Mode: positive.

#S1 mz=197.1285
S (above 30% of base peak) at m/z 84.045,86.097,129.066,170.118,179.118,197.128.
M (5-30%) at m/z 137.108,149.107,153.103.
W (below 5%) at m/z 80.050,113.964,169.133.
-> Composition C10H17N2O2+; not identified further. Possibly formed in the source. tR 321 s.
Annotated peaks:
  80.050: C5H6N+
  84.045: C4H6NO+
  86.097: C5H12N+
  129.066: C5H9N2O2+ (loss of C5H8)
  137.108: C8H13N2+ (loss of C2H4O2)
  149.107: C9H13N2+ (loss of CH4O2)
  153.103: C8H13N2O+ (loss of C2H4O)
  169.133: C9H17N2O+ (loss of CO)
  170.118: C9H16NO2+ (loss of HCN)
  179.118: C10H15N2O+ (loss of H2O)
  197.128: C10H17N2O2+ precursor

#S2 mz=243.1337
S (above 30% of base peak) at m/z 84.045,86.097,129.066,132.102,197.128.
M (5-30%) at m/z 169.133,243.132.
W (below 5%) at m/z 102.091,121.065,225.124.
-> Composition C11H19N2O4+; not identified further. tR 325 s.
Annotated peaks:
  84.045: C4H6NO+
  86.097: C5H12N+
  129.066: C5H9N2O2+
  132.102: C6H14NO2+
  169.133: C9H17N2O+ (loss of C2H2O3)
  197.128: C10H17N2O2+ (loss of CH2O2)
  243.132: C11H19N2O4+ precursor

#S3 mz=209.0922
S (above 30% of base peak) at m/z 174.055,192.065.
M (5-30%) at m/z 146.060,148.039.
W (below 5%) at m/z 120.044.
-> Composition C10H13N2O3+; not identified further. tR 327 s.
Annotated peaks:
  120.044: C7H6NO+ (loss of C3H7NO2)
  146.060: C9H8NO+ (loss of CH5NO2)
  148.039: C8H6NO2+ (loss of C2H7NO)
  174.055: C10H8NO2+ (loss of H2O + NH3)
  192.065: C10H10NO3+ (loss of NH3)

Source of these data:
Source: Fusarium culmorum
MS platform: Q-Exactive
Preparation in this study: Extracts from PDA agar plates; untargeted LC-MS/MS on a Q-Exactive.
Medium: PDA agar
Treatment: monoculture
Study: Fusarium - Serratia Interaction
